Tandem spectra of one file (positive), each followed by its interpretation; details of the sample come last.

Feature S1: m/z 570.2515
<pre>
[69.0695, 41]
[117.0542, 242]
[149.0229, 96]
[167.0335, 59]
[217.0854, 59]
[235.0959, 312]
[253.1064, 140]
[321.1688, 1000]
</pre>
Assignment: Likely formula C27H36O12 ([M+NH4]+, ion C27H40NO12+). tR 1006 s.
Peak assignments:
69.0695: C5H9+
117.0542: C5H9O3+
149.0229: C8H5O3+
167.0335: C8H7O4+
217.0854: C13H13O3+
235.0959: C13H15O4+
253.1064: C13H17O5+
321.1688: C18H25O5+

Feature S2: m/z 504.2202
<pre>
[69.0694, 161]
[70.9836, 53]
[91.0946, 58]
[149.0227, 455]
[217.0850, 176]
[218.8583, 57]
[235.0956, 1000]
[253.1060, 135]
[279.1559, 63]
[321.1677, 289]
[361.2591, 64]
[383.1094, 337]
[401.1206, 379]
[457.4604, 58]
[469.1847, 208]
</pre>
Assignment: Likely formula C26H30O9 ([M+NH4]+, ion C26H34NO9+). tR 1010 s.
Peak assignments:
69.0694: C5H9+
149.0227: C8H5O3+
217.0850: C13H13O3+
235.0956: C13H15O4+
253.1060: C13H17O5+
321.1677: C18H25O5+
401.1206: C21H21O8+
469.1847: C26H29O8+ loss of H2O + NH3

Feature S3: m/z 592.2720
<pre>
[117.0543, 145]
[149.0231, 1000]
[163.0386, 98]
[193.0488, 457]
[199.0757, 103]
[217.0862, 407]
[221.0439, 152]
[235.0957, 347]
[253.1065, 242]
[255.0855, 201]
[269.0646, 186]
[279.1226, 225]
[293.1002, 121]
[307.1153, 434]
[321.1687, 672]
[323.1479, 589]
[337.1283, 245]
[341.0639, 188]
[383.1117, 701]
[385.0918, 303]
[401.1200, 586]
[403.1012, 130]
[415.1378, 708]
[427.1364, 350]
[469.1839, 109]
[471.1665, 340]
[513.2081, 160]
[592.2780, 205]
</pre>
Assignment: Likely formula C30H38O11 ([M+NH4]+, ion C30H42NO11+). tR 1014 s.
Peak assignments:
117.0543: C5H9O3+
149.0231: C8H5O3+
163.0386: C9H7O3+
193.0488: C10H9O4+
199.0757: C13H11O2+
217.0862: C13H13O3+
221.0439: C11H9O5+
235.0957: C13H15O4+
253.1065: C13H17O5+
255.0855: C12H15O6+
269.0646: C12H13O7+
279.1226: C15H19O5+
293.1002: C15H17O6+
321.1687: C18H25O5+
323.1479: C17H23O6+
403.1012: C20H19O9+
415.1378: C22H23O8+
592.2780: C30H42NO11+ (precursor)

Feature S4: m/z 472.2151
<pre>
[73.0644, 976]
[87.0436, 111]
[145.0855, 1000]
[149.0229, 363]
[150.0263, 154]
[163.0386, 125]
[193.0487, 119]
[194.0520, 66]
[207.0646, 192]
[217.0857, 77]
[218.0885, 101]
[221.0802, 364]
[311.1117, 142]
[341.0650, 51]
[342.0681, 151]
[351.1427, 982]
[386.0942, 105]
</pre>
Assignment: Likely formula C22H30O10 ([M+NH4]+, ion C22H34NO10+). tR 1015 s.
Peak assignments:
73.0644: C4H9O+
87.0436: C4H7O2+
145.0855: C7H13O3+
149.0229: C8H5O3+
163.0386: C9H7O3+
193.0487: C10H9O4+
207.0646: C11H11O4+
217.0857: C13H13O3+
221.0802: C12H13O4+
311.1117: C15H19O7+
351.1427: C18H23O7+

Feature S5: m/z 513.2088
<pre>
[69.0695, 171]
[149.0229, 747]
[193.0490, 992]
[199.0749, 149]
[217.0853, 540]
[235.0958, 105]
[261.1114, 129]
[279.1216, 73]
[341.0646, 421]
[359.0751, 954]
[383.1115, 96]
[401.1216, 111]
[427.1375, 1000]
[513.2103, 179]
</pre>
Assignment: Ion formula probably C28H33O9+. May be an in-source fragment of S3. tR 1017 s.
Peak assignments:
69.0695: C5H9+
149.0229: C8H5O3+
193.0490: C10H9O4+
199.0749: C13H11O2+
217.0853: C13H13O3+
235.0958: C13H15O4+
261.1114: C15H17O4+
279.1216: C15H19O5+
341.0646: C18H13O7+
359.0751: C18H15O8+
383.1115: C21H19O7+
401.1216: C21H21O8+
427.1375: C23H23O8+ loss of C5H10O
513.2103: C28H33O9+ (precursor)

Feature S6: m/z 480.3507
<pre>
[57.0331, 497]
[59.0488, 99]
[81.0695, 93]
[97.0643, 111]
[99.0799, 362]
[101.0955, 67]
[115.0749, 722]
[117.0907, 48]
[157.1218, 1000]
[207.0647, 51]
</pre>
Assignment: Likely formula C24H46O8 ([M+NH4]+, ion C24H50NO8+). tR 1019 s.
Peak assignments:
57.0331: C3H5O+
59.0488: C3H7O+
81.0695: C6H9+
97.0643: C6H9O+
99.0799: C6H11O+
101.0955: C6H13O+
115.0749: C6H11O2+
117.0907: C6H13O2+
157.1218: C9H17O2+
207.0647: C11H11O4+

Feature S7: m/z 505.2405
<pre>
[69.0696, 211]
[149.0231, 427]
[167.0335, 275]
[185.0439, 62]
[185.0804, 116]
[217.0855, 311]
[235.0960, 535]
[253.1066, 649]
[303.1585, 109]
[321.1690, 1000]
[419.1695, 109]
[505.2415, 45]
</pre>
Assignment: Ion formula probably C27H37O9+. tR 1021 s.
Peak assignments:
69.0696: C5H9+
149.0231: C8H5O3+
167.0335: C8H7O4+
185.0439: C8H9O5+
185.0804: C9H13O4+
217.0855: C13H13O3+
235.0960: C13H15O4+
253.1066: C13H17O5+
303.1585: C18H23O4+
321.1690: C18H25O5+
419.1695: C22H27O8+ loss of C5H10O
505.2415: C27H37O9+ (precursor)

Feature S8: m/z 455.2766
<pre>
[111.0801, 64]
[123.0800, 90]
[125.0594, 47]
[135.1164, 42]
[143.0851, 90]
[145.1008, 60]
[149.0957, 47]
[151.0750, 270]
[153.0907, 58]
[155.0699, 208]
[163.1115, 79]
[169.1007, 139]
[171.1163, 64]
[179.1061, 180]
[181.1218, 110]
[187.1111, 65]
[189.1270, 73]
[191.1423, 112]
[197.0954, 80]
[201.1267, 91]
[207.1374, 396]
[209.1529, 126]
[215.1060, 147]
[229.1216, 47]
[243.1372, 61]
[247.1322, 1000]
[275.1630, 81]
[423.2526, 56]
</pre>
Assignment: Composition C28H39O5+; not identified further. tR 1026 s.
Peak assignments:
111.0801: C7H11O+
123.0800: C8H11O+
125.0594: C7H9O2+
135.1164: C10H15+
143.0851: C11H11+
145.1008: C11H13+
149.0957: C10H13O+
151.0750: C9H11O2+
153.0907: C9H13O2+
155.0699: C8H11O3+
163.1115: C11H15O+
169.1007: C13H13+
171.1163: C13H15+
179.1061: C11H15O2+
181.1218: C11H17O2+
187.1111: C13H15O+
189.1270: C13H17O+
191.1423: C13H19O+
197.0954: C14H13O+
201.1267: C14H17O+
207.1374: C13H19O2+
209.1529: C13H21O2+
215.1060: C14H15O2+
229.1216: C15H17O2+
243.1372: C16H19O2+
247.1322: C15H19O3+
275.1630: C17H23O3+
423.2526: C27H35O4+ loss of CH4O

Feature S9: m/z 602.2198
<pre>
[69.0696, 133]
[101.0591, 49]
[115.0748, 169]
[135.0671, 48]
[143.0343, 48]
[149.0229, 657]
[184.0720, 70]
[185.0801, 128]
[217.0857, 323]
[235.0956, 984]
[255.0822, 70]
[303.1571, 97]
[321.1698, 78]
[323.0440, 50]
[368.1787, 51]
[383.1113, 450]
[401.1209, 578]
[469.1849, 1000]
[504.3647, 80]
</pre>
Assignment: Likely formula C30H32O12 ([M+NH4]+, ion C30H36NO12+). Likely class: Carboxylic acids and derivatives. tR 1031 s.
Chance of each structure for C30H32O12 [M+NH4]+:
CC(C)(COC(=O)C=CC(=O)O)COC(=O)c1ccc(C(=O)OCC(C)(C)COC(=O)c2ccc(C(=O)O)cc2)cc1 (in silico): 0.12
not listed: 0.88
Peak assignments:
69.0696: C5H9+
101.0591: C5H9O2+
115.0748: C6H11O2+
143.0343: C6H7O4+
149.0229: C8H5O3+
185.0801: C9H13O4+
217.0857: C13H13O3+
235.0956: C13H15O4+
303.1571: C18H23O4+
383.1113: C21H19O7+
401.1209: C21H21O8+
469.1849: C26H29O8+

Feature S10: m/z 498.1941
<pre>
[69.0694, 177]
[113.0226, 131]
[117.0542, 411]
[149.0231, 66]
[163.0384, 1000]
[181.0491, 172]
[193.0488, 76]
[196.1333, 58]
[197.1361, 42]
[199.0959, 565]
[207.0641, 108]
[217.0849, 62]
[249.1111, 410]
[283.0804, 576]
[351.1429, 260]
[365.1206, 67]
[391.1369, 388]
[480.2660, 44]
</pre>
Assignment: Likely formula C23H28O11 ([M+NH4]+, ion C23H32NO11+). tR 1038 s.
Peak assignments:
69.0694: C5H9+
113.0226: C5H5O3+
117.0542: C5H9O3+
149.0231: C8H5O3+
163.0384: C9H7O3+
181.0491: C9H9O4+
193.0488: C10H9O4+
196.1333: C11H18NO2+
199.0959: C10H15O4+
207.0641: C11H11O4+
217.0849: C13H13O3+
249.1111: C14H17O4+
283.0804: C13H15O7+
351.1429: C18H23O7+
365.1206: C18H21O8+
391.1369: C20H23O8+

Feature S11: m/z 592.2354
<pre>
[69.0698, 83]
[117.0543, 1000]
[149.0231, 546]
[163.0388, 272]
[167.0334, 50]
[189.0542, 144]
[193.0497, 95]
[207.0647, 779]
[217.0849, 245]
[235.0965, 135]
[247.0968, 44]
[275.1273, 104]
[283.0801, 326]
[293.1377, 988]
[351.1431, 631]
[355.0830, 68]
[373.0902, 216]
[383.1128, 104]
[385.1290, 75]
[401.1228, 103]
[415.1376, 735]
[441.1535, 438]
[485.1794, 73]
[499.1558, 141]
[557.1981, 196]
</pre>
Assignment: Likely formula C29H34O12 ([M+NH4]+, ion C29H38NO12+). tR 1040 s.
Peak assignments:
69.0698: C5H9+
117.0543: C5H9O3+
149.0231: C8H5O3+
163.0388: C9H7O3+
167.0334: C8H7O4+
189.0542: C11H9O3+
193.0497: C10H9O4+
207.0647: C11H11O4+
217.0849: C13H13O3+
235.0965: C13H15O4+
275.1273: C16H19O4+
283.0801: C13H15O7+
293.1377: C16H21O5+
351.1431: C18H23O7+
373.0902: C19H17O8+
401.1228: C21H21O8+
415.1376: C22H23O8+
441.1535: C24H25O8+
485.1794: C26H29O9+
557.1981: C29H33O11+ loss of H2O + NH3

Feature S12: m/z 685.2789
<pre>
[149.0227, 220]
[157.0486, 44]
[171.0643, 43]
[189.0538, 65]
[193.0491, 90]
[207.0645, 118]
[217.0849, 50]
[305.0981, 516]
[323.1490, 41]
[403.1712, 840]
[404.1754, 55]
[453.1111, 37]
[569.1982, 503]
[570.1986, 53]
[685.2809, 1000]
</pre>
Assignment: Likely formula C34H46O13 ([M+Na]+, ion C34H46NaO13+). tR 1043 s.
Peak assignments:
149.0227: C8H5O3+
157.0486: C7H9O4+
171.0643: C8H11O4+
189.0538: C11H9O3+
193.0491: C10H9O4+
207.0645: C11H11O4+
217.0849: C13H13O3+
305.0981: C14H18NaO6+
323.1490: C17H23O6+
403.1712: C20H28NaO7+
569.1982: C28H34NaO11+
685.2809: C34H46NaO13+ (precursor)

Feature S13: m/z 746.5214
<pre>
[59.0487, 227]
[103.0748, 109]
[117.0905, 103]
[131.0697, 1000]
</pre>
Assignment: Likely formula C36H72O14 ([M+NH4]+, ion C36H76NO14+). Likely class: Organooxygen compounds. tR 1044 s.
Chance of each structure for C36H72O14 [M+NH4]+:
CC(O)COC(C)COC(C)COC(C)COC(C)COC(C)COC(C)COC(C)COC(C)COC(C)COC(C)COCCC(=O)O: 0.16
not listed: 0.84
Peak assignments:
59.0487: C3H7O+
103.0748: C5H11O2+
117.0905: C6H13O2+
131.0697: C6H11O3+

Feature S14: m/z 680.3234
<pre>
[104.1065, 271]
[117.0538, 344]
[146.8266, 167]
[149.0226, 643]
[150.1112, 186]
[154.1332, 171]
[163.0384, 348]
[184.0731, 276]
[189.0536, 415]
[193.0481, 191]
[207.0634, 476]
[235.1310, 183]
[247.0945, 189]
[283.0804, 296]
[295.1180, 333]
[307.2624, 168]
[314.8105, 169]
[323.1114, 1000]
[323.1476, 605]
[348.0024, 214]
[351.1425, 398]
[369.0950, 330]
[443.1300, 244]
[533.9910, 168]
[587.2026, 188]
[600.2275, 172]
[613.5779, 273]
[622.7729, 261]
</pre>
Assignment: Composition C34H50NO13+; not identified further. This ion alone may not settle the call. tR 1044 s.
Peak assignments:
117.0538: C5H9O3+
149.0226: C8H5O3+
150.1112: C6H16NO3+
163.0384: C9H7O3+
184.0731: C9H12O4+•
189.0536: C11H9O3+
193.0481: C10H9O4+
283.0804: C13H15O7+
307.2624: C20H35O2+
323.1114: C16H19O7+
323.1476: C17H23O6+
351.1425: C18H23O7+
369.0950: C20H17O7+

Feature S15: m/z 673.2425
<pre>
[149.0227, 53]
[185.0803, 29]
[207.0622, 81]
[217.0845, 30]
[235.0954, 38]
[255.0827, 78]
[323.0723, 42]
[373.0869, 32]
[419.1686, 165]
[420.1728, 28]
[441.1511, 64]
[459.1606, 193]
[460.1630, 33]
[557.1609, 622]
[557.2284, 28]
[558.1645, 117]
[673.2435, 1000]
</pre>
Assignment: Likely formula C32H42O14 ([M+Na]+, ion C32H42NaO14+). tR 1047 s.
Peak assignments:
149.0227: C8H5O3+
185.0803: C9H13O4+
207.0622: C9H12NaO4+
217.0845: C13H13O3+
235.0954: C13H15O4+
255.0827: C10H16NaO6+
323.0723: C13H16NaO8+
373.0869: C17H18NaO8+
419.1686: C22H27O8+
441.1511: C22H26NaO8+
459.1606: C22H28NaO9+
557.1609: C26H30NaO12+
673.2435: C32H42NaO14+ (precursor)

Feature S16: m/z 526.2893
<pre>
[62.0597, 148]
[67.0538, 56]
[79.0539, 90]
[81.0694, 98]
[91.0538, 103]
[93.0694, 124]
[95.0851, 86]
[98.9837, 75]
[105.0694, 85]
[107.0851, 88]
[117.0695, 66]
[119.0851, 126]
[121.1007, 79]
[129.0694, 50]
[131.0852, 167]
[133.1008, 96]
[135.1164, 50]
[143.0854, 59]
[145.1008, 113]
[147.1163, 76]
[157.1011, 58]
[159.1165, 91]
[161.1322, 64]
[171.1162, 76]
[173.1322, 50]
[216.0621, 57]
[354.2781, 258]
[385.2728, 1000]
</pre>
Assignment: Level 3: LPE 22:6 | C27H44NO7P | [M+H]+. tR 1053 s.
Peak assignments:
62.0597: C2H8NO+
67.0538: C5H7+
79.0539: C6H7+
81.0694: C6H9+
91.0538: C7H7+
93.0694: C7H9+
95.0851: C7H11+
98.9837: H4O4P+
105.0694: C8H9+
107.0851: C8H11+
117.0695: C9H9+
119.0851: C9H11+
121.1007: C9H13+
129.0694: C10H9+
131.0852: C10H11+
133.1008: C10H13+
135.1164: C10H15+
143.0854: C11H11+
145.1008: C11H13+
147.1163: C11H15+
157.1011: C12H13+
159.1165: C12H15+
161.1322: C12H17+
171.1162: C13H15+
173.1322: C13H17+
216.0621: C5H15NO6P+
354.2781: C24H36NO+
385.2728: C25H37O3+

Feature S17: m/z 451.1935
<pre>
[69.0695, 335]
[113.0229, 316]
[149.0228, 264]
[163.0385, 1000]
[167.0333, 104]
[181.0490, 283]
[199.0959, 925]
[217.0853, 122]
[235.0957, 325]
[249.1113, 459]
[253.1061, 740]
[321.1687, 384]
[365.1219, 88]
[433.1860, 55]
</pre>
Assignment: Composition C23H31O9+; not identified further. Likely class: Benzene and substituted derivatives. tR 1055 s.
Peak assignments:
69.0695: C5H9+
113.0229: C5H5O3+
149.0228: C8H5O3+
163.0385: C9H7O3+
167.0333: C8H7O4+
181.0490: C9H9O4+
199.0959: C10H15O4+
217.0853: C13H13O3+
235.0957: C13H15O4+
249.1113: C14H17O4+
253.1061: C13H17O5+
321.1687: C18H25O5+
365.1219: C18H21O8+ loss of C5H10O

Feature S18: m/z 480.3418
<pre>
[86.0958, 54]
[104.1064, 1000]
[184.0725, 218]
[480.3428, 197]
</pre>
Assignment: Composition C24H51NO6P+; not identified further. Likely class: Glycerophospholipids. tR 1056 s.
Peak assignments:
86.0958: C5H12N+
104.1064: C5H14NO+
184.0725: C5H15NO4P+
480.3428: C24H51NO6P+ (precursor)

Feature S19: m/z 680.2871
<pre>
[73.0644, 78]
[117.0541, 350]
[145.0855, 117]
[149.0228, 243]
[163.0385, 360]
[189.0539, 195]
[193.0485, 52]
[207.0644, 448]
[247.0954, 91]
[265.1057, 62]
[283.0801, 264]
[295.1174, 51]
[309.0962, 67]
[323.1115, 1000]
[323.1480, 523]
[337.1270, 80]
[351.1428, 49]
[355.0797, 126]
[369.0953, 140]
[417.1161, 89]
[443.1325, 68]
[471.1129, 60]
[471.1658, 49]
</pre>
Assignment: Likely formula C33H42O14 ([M+NH4]+, ion C33H46NO14+). tR 1057 s.
Peak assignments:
73.0644: C4H9O+
117.0541: C5H9O3+
145.0855: C7H13O3+
149.0228: C8H5O3+
163.0385: C9H7O3+
189.0539: C11H9O3+
193.0485: C10H9O4+
207.0644: C11H11O4+
247.0954: C14H15O4+
265.1057: C14H17O5+
283.0801: C13H15O7+
295.1174: C15H19O6+
309.0962: C15H17O7+
323.1115: C16H19O7+
323.1480: C17H23O6+
337.1270: C17H21O7+
351.1428: C18H23O7+
355.0797: C19H15O7+
369.0953: C20H17O7+
417.1161: C21H21O9+
443.1325: C23H23O9+
471.1129: C20H23O13+

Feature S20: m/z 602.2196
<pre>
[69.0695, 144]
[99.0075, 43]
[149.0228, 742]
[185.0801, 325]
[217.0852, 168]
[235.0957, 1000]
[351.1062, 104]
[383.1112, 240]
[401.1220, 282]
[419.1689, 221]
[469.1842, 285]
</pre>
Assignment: Likely formula C30H32O12 ([M+NH4]+, ion C30H36NO12+). Likely class: Carboxylic acids and derivatives. tR 1059 s.
Chance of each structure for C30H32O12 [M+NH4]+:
CC(C)(COC(=O)C=CC(=O)O)COC(=O)c1ccc(C(=O)OCC(C)(C)COC(=O)c2ccc(C(=O)O)cc2)cc1 (in silico): 0.12
not listed: 0.88
Peak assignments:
69.0695: C5H9+
99.0075: C4H3O3+
149.0228: C8H5O3+
185.0801: C9H13O4+
217.0852: C13H13O3+
235.0957: C13H15O4+
351.1062: C17H19O8+
383.1112: C21H19O7+
401.1220: C21H21O8+
419.1689: C22H27O8+
469.1842: C26H29O8+

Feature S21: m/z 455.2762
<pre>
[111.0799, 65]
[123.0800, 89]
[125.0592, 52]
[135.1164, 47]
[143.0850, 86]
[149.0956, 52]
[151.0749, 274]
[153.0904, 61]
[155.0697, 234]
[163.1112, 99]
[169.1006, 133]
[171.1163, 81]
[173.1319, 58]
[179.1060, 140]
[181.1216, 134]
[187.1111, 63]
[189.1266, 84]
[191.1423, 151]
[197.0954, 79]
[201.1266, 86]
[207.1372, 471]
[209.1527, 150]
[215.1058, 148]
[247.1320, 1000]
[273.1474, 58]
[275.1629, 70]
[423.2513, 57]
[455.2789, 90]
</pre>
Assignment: Composition C28H39O5+; not identified further. tR 1060 s.
Peak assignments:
111.0799: C7H11O+
123.0800: C8H11O+
125.0592: C7H9O2+
135.1164: C10H15+
143.0850: C11H11+
149.0956: C10H13O+
151.0749: C9H11O2+
153.0904: C9H13O2+
155.0697: C8H11O3+
163.1112: C11H15O+
169.1006: C13H13+
171.1163: C13H15+
173.1319: C13H17+
179.1060: C11H15O2+
181.1216: C11H17O2+
187.1111: C13H15O+
189.1266: C13H17O+
191.1423: C13H19O+
197.0954: C14H13O+
201.1266: C14H17O+
207.1372: C13H19O2+
209.1527: C13H21O2+
215.1058: C14H15O2+
247.1320: C15H19O3+
273.1474: C17H21O3+
275.1629: C17H23O3+
423.2513: C27H35O4+ loss of CH4O
455.2789: C28H39O5+ (precursor)

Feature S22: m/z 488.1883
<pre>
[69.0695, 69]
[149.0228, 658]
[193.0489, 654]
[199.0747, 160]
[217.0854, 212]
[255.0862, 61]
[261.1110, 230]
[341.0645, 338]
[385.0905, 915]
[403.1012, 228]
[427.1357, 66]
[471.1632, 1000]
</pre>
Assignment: Likely formula C25H26O9 ([M+NH4]+, ion C25H30NO9+). tR 1066 s.
Peak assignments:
69.0695: C5H9+
149.0228: C8H5O3+
193.0489: C10H9O4+
199.0747: C13H11O2+
217.0854: C13H13O3+
255.0862: C12H15O6+
261.1110: C15H17O4+
341.0645: C18H13O7+
385.0905: C20H17O8+
403.1012: C20H19O9+ loss of C5H11N
471.1632: C25H27O9+ loss of NH3

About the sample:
Source given for the study: environmental samples
MS platform: LTQ Orbitrap Elite
Material: bulk seawater dissolved organic matter
Extract: solid phase extraction, PPL 200 mg
Dataset: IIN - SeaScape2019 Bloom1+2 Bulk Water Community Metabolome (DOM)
